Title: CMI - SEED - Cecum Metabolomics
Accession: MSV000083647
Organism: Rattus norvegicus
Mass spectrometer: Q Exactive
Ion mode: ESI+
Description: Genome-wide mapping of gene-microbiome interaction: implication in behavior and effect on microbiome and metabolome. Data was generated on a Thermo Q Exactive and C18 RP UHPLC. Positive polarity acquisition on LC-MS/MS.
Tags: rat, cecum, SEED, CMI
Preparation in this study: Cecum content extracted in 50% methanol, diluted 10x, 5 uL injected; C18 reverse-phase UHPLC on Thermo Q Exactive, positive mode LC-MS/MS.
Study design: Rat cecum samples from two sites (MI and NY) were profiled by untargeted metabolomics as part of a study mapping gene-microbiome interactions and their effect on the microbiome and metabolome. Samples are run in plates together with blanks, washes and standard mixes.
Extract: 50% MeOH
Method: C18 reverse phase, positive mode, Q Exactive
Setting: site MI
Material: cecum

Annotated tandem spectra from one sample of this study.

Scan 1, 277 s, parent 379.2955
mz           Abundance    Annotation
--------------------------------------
379.2968     29           precursor
362.2888     17
361.2852     100          C22H37N2O2+ loss of H2O
344.2582     51           C22H34NO2+ loss of H2O + NH3
245.1894     17           C17H25O+ loss of C5H14N2O2
175.0755     14           C11H11O2+
147.0804     18           C10H11O+
81.0701      20           C6H9+
72.0810      68           C4H10N+
67.0545      13           C5H7+
Annotation: Ion C22H39N2O3+, likely [M+H]+ of C22H38N2O3; structure open.

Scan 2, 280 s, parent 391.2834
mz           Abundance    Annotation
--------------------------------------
373.2743     51           C24H37O3+ loss of H2O
356.2664     20
355.2632     100          C24H35O2+ loss of 2 H2O
337.2521     22           C24H33O+ loss of 3 H2O
161.1325     23           C12H17+
159.1169     77           C12H15+
133.1010     28           C10H13+
107.0855     20           C8H11+
105.0699     23           C8H9+
81.0701      27           C6H9+
Annotation: Ion C24H39O4+, likely [M+H]+ of C24H38O4; structure open. Likely class: Steroids and steroid derivatives.
Chance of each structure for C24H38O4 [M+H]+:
CC(CCC(=O)O)C1CCC2C3CC(=O)C4CC(O)CCC4(C)C3CCC12C, p=0.09
3beta,7beta-Dihydroxychol-5-en-24-oic Acid, CC(CCC(=O)O)C1CCC2C3C(O)C=C4CC(O)CCC4(C)C3CCC12C, p=0.05
none of these, p=0.86

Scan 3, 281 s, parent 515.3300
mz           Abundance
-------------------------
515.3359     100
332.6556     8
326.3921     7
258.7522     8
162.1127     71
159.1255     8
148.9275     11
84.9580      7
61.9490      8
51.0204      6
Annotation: No annotation.

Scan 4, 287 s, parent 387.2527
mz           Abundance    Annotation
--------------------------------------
387.2552     21           precursor
370.2451     19
369.2425     100          C24H33O3+ loss of H2O
315.1947     9            C20H27O3+ loss of C4H8O
306.3505     4
175.1116     6            C12H15O+
173.0959     16           C12H13O+
145.1013     7            C11H13+
121.1015     5            C9H13+
95.0858      6            C7H11+
Annotation: Ion formula C24H35O4+; adduct and structure open. Likely class: Steroids and steroid derivatives.

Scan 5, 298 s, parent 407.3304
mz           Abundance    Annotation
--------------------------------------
407.3332     100          precursor
187.1480     28           C14H19+
173.1325     31           C13H17+
161.1328     17           C12H17+
145.1013     28           C11H13+
135.1169     27           C10H15+
133.1015     30           C10H13+
119.0856     40           C9H11+
107.0855     29           C8H11+
95.0855      28           C7H11+
Annotation: Ion formula C29H43O+; adduct and structure open.

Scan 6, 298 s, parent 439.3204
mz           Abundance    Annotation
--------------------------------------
439.3209     96           precursor
393.3170     61
233.1542     71
201.1635     91           C15H21+
187.1481     100          C14H19+
175.1482     79           C13H19+
173.1326     81           C13H17+
145.1016     64           C11H13+
107.0854     60           C8H11+
95.0855      98           C7H11+
Annotation: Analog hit: 3-Hydroxy-11-ursen-28,13-olide | CC1CCC23CCC4(C)C5(C)CCC6C(C)(C)C(O)CCC6(C)C5C=CC4(OC2=O)C3C1C | [M+H-H2O]+ | delta +1.9793 | +O -CH2. That gives C29H43O3+. The link is tentative.

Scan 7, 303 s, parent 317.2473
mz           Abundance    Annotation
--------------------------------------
317.2472     100          precursor
299.2361     6            C21H31O+ loss of H2O
281.2277     5
161.1324     6            C12H17+ loss of C9H16O2
159.1169     6            C12H15+ loss of C9H18O2
149.1327     15           C11H17+ loss of C10H16O2
147.1170     6            C11H15+ loss of C10H18O2
107.0857     5            C8H11+
105.0699     11           C8H9+
95.0858      6            C7H11+
Annotation: Ion C21H33O2+, likely [M+H]+ of C21H32O2; structure open. Likely class: Steroids and steroid derivatives.
Chance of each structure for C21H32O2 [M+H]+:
CC(=O)C1=CCC2C3CCC4CC(O)CCC4(C)C3CCC12C, p=0.30
CC(=O)C1CC(=O)C2C3CCC4CCCCC4(C)C3CCC12C, p=0.04
none of these, p=0.66

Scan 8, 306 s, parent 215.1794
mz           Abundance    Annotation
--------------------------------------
215.1796     100          precursor
173.1324     9            C13H17+ loss of C3H6
159.1170     15           C12H15+ loss of C4H8
145.1013     11           C11H13+ loss of C5H10
133.1011     17           C10H13+ loss of C6H10
121.1011     12           C9H13+ loss of C7H10
119.0855     14           C9H11+ loss of C7H12
107.0856     10           C8H11+ loss of C8H12
105.0700     11           C8H9+ loss of C8H14
95.0855      8            C7H11+ loss of C9H12
Annotation: Ion formula C16H23+; adduct and structure open. Possibly formed in the source.

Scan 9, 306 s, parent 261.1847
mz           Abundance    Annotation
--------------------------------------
261.1846     100          precursor
243.1744     24           C17H23O+ loss of H2O
201.1634     41           C15H21+ loss of C2H4O2
161.1327     31           C12H17+ loss of C5H8O2
147.1168     39           C11H15+ loss of C6H10O2
133.1013     40           C10H13+ loss of C7H12O2
119.0855     62           C9H11+ loss of C8H14O2
107.0856     23           C8H11+ loss of C9H14O2
105.0699     31           C8H9+ loss of C9H16O2
95.0855      27           C7H11+ loss of C10H14O2
Annotation: Ion formula C17H25O2+; adduct and structure open.

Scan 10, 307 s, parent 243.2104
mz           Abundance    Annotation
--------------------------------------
243.2106     100          precursor
187.1481     14           C14H19+ loss of C4H8
161.1325     12           C12H17+ loss of C6H10
149.1325     12           C11H17+ loss of C7H10
147.1167     17           C11H15+ loss of C7H12
135.1168     15           C10H15+ loss of C8H12
133.1012     11           C10H13+ loss of C8H14
107.0855     11           C8H11+ loss of C10H16
95.0855      18           C7H11+ loss of C11H16
81.0700      13           C6H9+ loss of C12H18
Annotation: Ion formula C18H27+; adduct and structure open.

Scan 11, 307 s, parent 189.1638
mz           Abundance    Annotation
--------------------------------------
189.1637     100          precursor
161.1326     8            C12H17+ loss of C2H4
147.1168     14           C11H15+ loss of C3H6
133.1012     27           C10H13+ loss of C4H8
119.0856     11           C9H11+ loss of C5H10
107.0855     25           C8H11+ loss of C6H10
105.0699     9            C8H9+ loss of C6H12
95.0855      29           C7H11+ loss of C7H10
93.0699      15           C7H9+ loss of C7H12
81.0700      18           C6H9+ loss of C8H12
Annotation: Ion formula C14H21+; adduct and structure open.

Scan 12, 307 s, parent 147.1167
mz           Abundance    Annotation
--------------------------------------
147.1168     100          precursor
145.1013     4
123.9644     11
119.0856     48           C9H11+ loss of C2H4
105.0699     65           C8H9+ loss of C3H6
93.0699      4            C7H9+ loss of C4H6
91.0542      24           C7H7+ loss of C4H8
81.0700      4            C6H9+ loss of C5H6
79.0544      5            C6H7+ loss of C5H8
67.0546      4            C5H7+ loss of C6H8
Annotation: Ion formula C11H15+; adduct and structure open.

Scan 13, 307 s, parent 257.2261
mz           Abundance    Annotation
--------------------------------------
257.2263     100          precursor
175.1479     23           C13H19+ loss of C6H10
161.1325     27           C12H17+ loss of C7H12
149.1325     14           C11H17+ loss of C8H12
147.1168     31           C11H15+ loss of C8H14
135.1168     17           C10H15+ loss of C9H14
121.1011     14           C9H13+ loss of C10H16
109.1012     16           C8H13+ loss of C11H16
95.0855      22           C7H11+ loss of C12H18
81.0700      11           C6H9+ loss of C13H20
Annotation: Ion formula C19H29+; adduct and structure open. Likely class: Steroids and steroid derivatives.
Chance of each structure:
Androstane-3,17-diol, CC12CCC3C(CCC4CC(O)CCC43C)C1CCC2O as [M+H-2H2O]+, p=0.17
CC12CCCC1C1CC=C3CC(O)CCC3(C)C1CC2 as [M+H-H2O]+, p=0.09
CC12CCCC=C1CCC1C2CCC2(C)C(O)CCC12 as [M+H-H2O]+, p=0.09
none of these, p=0.65

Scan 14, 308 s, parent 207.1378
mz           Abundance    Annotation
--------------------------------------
207.1380     19           precursor
189.1273     16           C13H17O+ loss of H2O
171.1169     8            C13H15+ loss of 2 H2O
161.1326     11           C12H17+ loss of CH2O2
147.1168     100          C11H15+ loss of C2H4O2
145.1011     10           C11H13+ loss of C2H6O2
119.0855     19           C9H11+ loss of C4H8O2
107.0855     10           C8H11+ loss of C5H8O2
105.0699     16           C8H9+ loss of C5H10O2
93.0699      10           C7H9+ loss of C6H10O2
Annotation: Ion formula C13H19O2+; adduct and structure open.

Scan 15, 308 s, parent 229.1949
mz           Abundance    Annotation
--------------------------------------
229.1949     100          precursor
211.1481     13
173.1324     13           C13H17+ loss of C4H8
159.1169     13           C12H15+ loss of C5H10
147.1168     12           C11H15+ loss of C6H10
135.1167     10           C10H15+ loss of C7H10
133.1011     13           C10H13+ loss of C7H12
121.1012     10           C9H13+ loss of C8H12
119.0855     12           C9H11+ loss of C8H14
95.0855      11           C7H11+ loss of C10H14
Annotation: Ion formula C17H25+; adduct and structure open.

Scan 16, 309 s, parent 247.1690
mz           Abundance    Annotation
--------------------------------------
247.1691     100          precursor
229.1588     18           C16H21O+ loss of H2O
211.1480     32           C16H19+ loss of 2 H2O
187.1481     50           C14H19+ loss of C2H4O2
169.1011     17           C13H13+ loss of C3H10O2
147.1168     34           C11H15+ loss of C5H8O2
133.1011     28           C10H13+ loss of C6H10O2
119.0855     38           C9H11+ loss of C7H12O2
105.0699     36           C8H9+ loss of C8H14O2
81.0700      19           C6H9+ loss of C10H14O2
Annotation: Ion formula C16H23O2+; adduct and structure open.

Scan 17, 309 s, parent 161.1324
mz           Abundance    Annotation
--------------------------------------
161.1326     100          precursor
133.1011     33           C10H13+ loss of C2H4
119.0855     47           C9H11+ loss of C3H6
105.0699     56           C8H9+ loss of C4H8
95.0855      8            C7H11+ loss of C5H6
93.0699      13           C7H9+ loss of C5H8
91.0542      21           C7H7+ loss of C5H10
81.0700      18           C6H9+ loss of C6H8
69.0702      6            C5H9+ loss of C7H8
67.0546      8            C5H7+ loss of C7H10
Annotation: Ion formula C12H17+; adduct and structure open.

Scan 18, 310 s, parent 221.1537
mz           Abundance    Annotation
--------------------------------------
221.1536     51           precursor
203.1431     33           C14H19O+ loss of H2O
185.1324     22           C14H17+ loss of 2 H2O
161.1325     100          C12H17+ loss of C2H4O2
159.1168     19           C12H15+ loss of C2H6O2
119.0854     23           C9H11+ loss of C5H10O2
107.0855     40           C8H11+ loss of C6H10O2
105.0699     17           C8H9+ loss of C6H12O2
93.0698      17           C7H9+ loss of C7H12O2
81.0700      15           C6H9+ loss of C8H12O2
Annotation: Ion formula C14H21O2+; adduct and structure open.

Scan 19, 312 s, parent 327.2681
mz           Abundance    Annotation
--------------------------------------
327.2681     100          precursor
309.2574     42           C23H33+ loss of H2O
215.1796     21           C16H23+ loss of C7H12O
201.1635     22           C15H21+ loss of C8H14O
163.1481     12           C12H19+ loss of C11H16O
161.1325     54           C12H17+ loss of C11H18O
149.1326     16           C11H17+ loss of C12H18O
147.1168     28           C11H15+ loss of C12H20O
121.1011     10           C9H13+
107.0856     13           C8H11+
Annotation: Ion formula C23H35O+; adduct and structure open. Likely class: Steroids and steroid derivatives.
Chance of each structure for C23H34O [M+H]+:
C=C1C=CCC23CCC4C(CCC5CC(O)CCC54C)C2CCC13, p=0.07
C#CC(C)C1CCC2C3CC=C4CC(O)CCC4(C)C3CCC12C, p=0.06
CC1CC(O)CC2CCC3=C4CCC5CCCCC5C4=CCC3C12, p=0.03
none of these, p=0.84

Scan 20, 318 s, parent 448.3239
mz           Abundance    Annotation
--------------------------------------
448.3229     14           precursor
431.3181     10
430.3134     42           C27H44NOS+ loss of H2O
339.2682     13           C24H35O+ loss of C3H11NOS
321.2573     12           C24H33+ loss of C3H13NO2S
201.1634     8            C15H21+
175.1478     11           C13H19+
161.1325     12           C12H17+
92.0527      27           C3H10NS+
75.0265      100          C3H7S+
Annotation: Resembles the [M+H-H2O]+ spectrum of Met-CDCA (CSCCC(NC(=O)CCC(C)C1CCC2C3C(O)CC4CC(O)CCC4(C)C3CCC12C)C(=O)O, m/z 506.3299); the precursor differs by -C2H2O2. That gives C27H46NO2S+. The scaffold is a hypothesis.

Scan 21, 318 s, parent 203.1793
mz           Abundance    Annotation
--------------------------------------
203.1795     100          precursor
161.1326     21           C12H17+ loss of C3H6
147.1163     37           C11H15+ loss of C4H8
133.1014     27           C10H13+ loss of C5H10
119.0857     22           C9H11+ loss of C6H12
109.1010     21           C8H13+ loss of C7H10
107.0855     28           C8H11+ loss of C7H12
105.0701     10           C8H9+ loss of C7H14
95.0855      31           C7H11+ loss of C8H12
81.0701      23           C6H9+ loss of C9H14
Annotation: Ion formula C15H23+; adduct and structure open.

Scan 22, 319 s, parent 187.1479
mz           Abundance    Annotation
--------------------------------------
187.1480     100          precursor
172.1249     5            C13H16+•
159.1167     16           C12H15+ loss of C2H4
145.1012     44           C11H13+ loss of C3H6
131.0854     19           C10H11+ loss of C4H8
122.9639     5
105.0698     6            C8H9+ loss of C6H10
104.1283     4
93.0699      5            C7H9+ loss of C7H10
88.0214      22
Annotation: Ion formula C14H19+; adduct and structure open.

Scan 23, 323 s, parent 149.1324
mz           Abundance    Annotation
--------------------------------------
149.1325     100          precursor
121.1012     27           C9H13+ loss of C2H4
121.0285     17
107.0855     51           C8H11+ loss of C3H6
93.0699      58           C7H9+ loss of C4H8
91.0542      5            C7H7+ loss of C4H10
81.0700      26           C6H9+ loss of C5H8
79.0544      14           C6H7+ loss of C5H10
69.0702      6            C5H9+ loss of C6H8
67.0545      13           C5H7+ loss of C6H10
Annotation: Ion formula C11H17+; adduct and structure open.

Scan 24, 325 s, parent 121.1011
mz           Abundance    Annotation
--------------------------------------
121.1011     79           precursor
119.0858     5
105.0699     37           C8H9+ loss of CH4
93.0699      100          C7H9+ loss of C2H4
92.0575      3
91.0542      21           C7H7+ loss of C2H6
79.0544      32           C6H7+ loss of C3H6
62.9294      8
55.0547      9            C4H7+ loss of C5H6
53.0392      4
Annotation: Ion formula C9H13+; adduct and structure open. May be an in-source fragment of 23.

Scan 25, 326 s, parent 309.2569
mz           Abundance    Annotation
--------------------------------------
309.2572     100          precursor
227.1798     6            C17H23+ loss of C6H10
215.1795     10           C16H23+ loss of C7H10
213.1634     7            C16H21+ loss of C7H12
201.1638     9            C15H21+ loss of C8H12
199.1478     10           C15H19+ loss of C8H14
149.1326     20           C11H17+ loss of C12H16
147.1169     9            C11H15+ loss of C12H18
145.1011     50           C11H13+ loss of C12H20
107.0855     8            C8H11+
Annotation: Ion formula C23H33+; adduct and structure open. Possibly formed in the source.

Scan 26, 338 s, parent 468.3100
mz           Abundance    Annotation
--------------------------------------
468.3081     12           precursor
450.2993     5            C22H45NO6P+ loss of H2O
285.2417     2
185.0764     2
184.0733     100          C5H15NO4P+
124.9992     8            C2H6O4P+
104.1070     95           C5H14NO+
95.0851      2
86.0966      21           C5H12N+
60.0813      6            C3H10N+
Annotation: Fragments are those of a lysophosphatidylcholine. Mass fits LPC 14:0, C22H46NO7P, as [M+H]+.

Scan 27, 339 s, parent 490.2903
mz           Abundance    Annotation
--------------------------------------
490.2915     3            precursor
465.0181     3
432.2214     3
431.2162     40           C19H37NaO7P+ loss of C3H9N
391.7657     3
337.1276     3
285.2417     5            C17H33O3+
146.9817     15           C2H5NaO4P+
104.1069     100          C5H14NO+
86.0965      12           C5H12N+
Annotation: [M+Na]+ of LPC 14:0, C22H46NO7P; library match, given at the level the spectrum supports. Class: lysophosphatidylcholine.

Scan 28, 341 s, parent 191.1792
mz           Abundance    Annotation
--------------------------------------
191.1790     100          precursor
149.1327     9            C11H17+ loss of C3H6
135.1167     46           C10H15+ loss of C4H8
121.1013     44           C9H13+ loss of C5H10
109.1012     17           C8H13+ loss of C6H10
107.0856     35           C8H11+ loss of C6H12
95.0856      58           C7H11+ loss of C7H12
93.0699      21           C7H9+ loss of C7H14
81.0701      8            C6H9+ loss of C8H14
69.0702      10           C5H9+ loss of C9H14
Annotation: Ion formula C14H23+; adduct and structure open.

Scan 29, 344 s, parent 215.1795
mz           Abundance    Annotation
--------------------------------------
215.1796     100          precursor
173.1326     8            C13H17+ loss of C3H6
159.1169     16           C12H15+ loss of C4H8
145.1012     11           C11H13+ loss of C5H10
133.1011     16           C10H13+ loss of C6H10
121.1011     10           C9H13+ loss of C7H10
119.0855     12           C9H11+ loss of C7H12
107.0855     10           C8H11+ loss of C8H12
105.0699     11           C8H9+ loss of C8H14
95.0856      10           C7H11+ loss of C9H12
Annotation: Ion formula C16H23+; adduct and structure open.

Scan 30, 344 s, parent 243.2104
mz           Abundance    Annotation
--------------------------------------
243.2106     100          precursor
187.1481     13           C14H19+ loss of C4H8
161.1326     9            C12H17+ loss of C6H10
149.1325     11           C11H17+ loss of C7H10
147.1167     17           C11H15+ loss of C7H12
135.1168     13           C10H15+ loss of C8H12
133.1011     10           C10H13+ loss of C8H14
107.0855     9            C8H11+ loss of C10H16
95.0855      14           C7H11+ loss of C11H16
81.0700      12           C6H9+ loss of C12H18
Annotation: Ion formula C18H27+; adduct and structure open.

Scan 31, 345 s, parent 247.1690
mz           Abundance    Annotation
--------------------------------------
247.1692     100          precursor
229.1587     25           C16H21O+ loss of H2O
211.1481     31           C16H19+ loss of 2 H2O
187.1481     60           C14H19+ loss of C2H4O2
147.1169     17           C11H15+ loss of C5H8O2
145.1012     18           C11H13+ loss of C5H10O2
133.1012     35           C10H13+ loss of C6H10O2
119.0856     39           C9H11+ loss of C7H12O2
105.0699     23           C8H9+ loss of C8H14O2
81.0701      18           C6H9+ loss of C10H14O2
Annotation: Level 3: related to the [M+H-H2O]+ ion of 7-methylidene-10-oxo-4-propan-2-ylundec-5-enoic acid, C=C(C=CC(CCC(=O)O)C(C)C)CCC(C)=O, with +C (+12.0000 Da). That gives C16H23O2+. Treat the relationship as a lead only.

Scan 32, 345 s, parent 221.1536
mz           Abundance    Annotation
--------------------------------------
221.1537     61           precursor
203.1431     30           C14H19O+ loss of H2O
185.1325     17           C14H17+ loss of 2 H2O
175.1481     16           C13H19+ loss of CH2O2
161.1325     100          C12H17+ loss of C2H4O2
159.1169     17           C12H15+ loss of C2H6O2
119.0855     19           C9H11+ loss of C5H10O2
107.0855     33           C8H11+ loss of C6H10O2
105.0699     18           C8H9+ loss of C6H12O2
93.0699      15           C7H9+ loss of C7H12O2
Annotation: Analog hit: Walleminone | C=C1CC(O)C(O)C(C)C(=O)CC2C1CC2(C)C | [M+H-H2O]+ | delta -14.0157 | -CH2. That gives C14H21O2+. The scaffold is a hypothesis.

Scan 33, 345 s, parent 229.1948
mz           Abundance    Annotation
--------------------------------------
229.1951     100          precursor
173.1325     11           C13H17+ loss of C4H8
159.1169     8            C12H15+ loss of C5H10
147.1168     9            C11H15+ loss of C6H10
135.1167     10           C10H15+ loss of C7H10
133.1011     11           C10H13+ loss of C7H12
121.1012     8            C9H13+ loss of C8H12
119.0855     9            C9H11+ loss of C8H14
95.0855      9            C7H11+ loss of C10H14
81.0700      7            C6H9+ loss of C11H16
Annotation: Ion formula C17H25+; adduct and structure open.

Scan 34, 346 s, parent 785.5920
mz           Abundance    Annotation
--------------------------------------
358.2823     14
357.2788     100          C24H37O2+
339.2683     13           C24H35O+
321.2573     7            C24H33+
221.1531     5            C14H21O2+
215.1799     7            C16H23+
195.1379     6            C12H19O2+
161.1329     6            C12H17+
135.1167     7            C10H15+
81.0700      7            C6H9+
Annotation: Ion formula C48H81O8+; adduct and structure open. Likely class: Steroids and steroid derivatives.
Chance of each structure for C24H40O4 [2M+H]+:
Deoxycholic acid, CC(CCC(=O)O)C1CCC2C3CCC4CC(O)CCC4(C)C3CC(O)C12C, p=0.30
ChenoDeoxyCholic acid, CC(CCC(=O)O)C1CCC2C3C(O)CC4CC(O)CCC4(C)C3CCC12C, p=0.13
Hyodeoxycholic acid, CC(CCC(=O)O)C1CCC2C3CC(O)C4CC(O)CCC4(C)C3CCC12C, p=0.05
CC(CCC(=O)O)C1CCC2C3CCC4CC(O)CCC4(C)C3C(O)CC12C, p=0.04
1beta,3alpha-Dihydroxy-5beta-cholan-24-oic Acid, CC(CCC(=O)O)C1CCC2C3CCC4CC(O)CC(O)C4(C)C3CCC12C, p=0.03
none of these, p=0.45

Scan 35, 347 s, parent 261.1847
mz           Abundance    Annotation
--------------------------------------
261.1847     100          precursor
243.1747     18           C17H23O+ loss of H2O
225.1640     16           C17H21+ loss of 2 H2O
201.1641     31           C15H21+ loss of C2H4O2
161.1326     14           C12H17+ loss of C5H8O2
147.1169     29           C11H15+ loss of C6H10O2
133.1012     31           C10H13+ loss of C7H12O2
119.0855     28           C9H11+ loss of C8H14O2
105.0700     16           C8H9+ loss of C9H16O2
95.0853      14           C7H11+ loss of C10H14O2
Annotation: Ion formula C17H25O2+; adduct and structure open. Possibly formed in the source.

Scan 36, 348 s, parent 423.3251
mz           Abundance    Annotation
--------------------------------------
423.3253     100          precursor
233.1538     47           C15H21O2+ loss of C14H22
201.1635     51           C15H21+
189.1637     48           C14H21+
187.1482     74           C14H19+
175.1482     62           C13H19+
173.1325     53           C13H17+
121.1011     51           C9H13+
109.1012     48           C8H13+
95.0855      69           C7H11+
Annotation: Ion formula C29H43O2+; adduct and structure open.

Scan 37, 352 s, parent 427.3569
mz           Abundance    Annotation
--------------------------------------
427.3599     45           precursor
219.1745     100          C15H23O+
201.1637     63           C15H21+
189.1636     38           C14H21+
161.1327     59           C12H17+
159.1169     34           C12H15+
121.1011     39           C9H13+
119.0855     74           C9H11+
107.0856     32           C8H11+
95.0855      43           C7H11+
Annotation: Ion formula C29H47O2+; adduct and structure open.

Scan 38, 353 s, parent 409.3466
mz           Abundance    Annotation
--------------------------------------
409.3483     100          precursor
201.1640     54           C15H21+
173.1327     36           C13H17+
159.1171     39           C12H15+
149.1322     40           C11H17+
147.1167     40           C11H15+
119.0856     66           C9H11+
109.1010     58           C8H13+
107.0856     35           C8H11+
95.0855      85           C7H11+
Annotation: Ion formula C29H45O+; adduct and structure open.
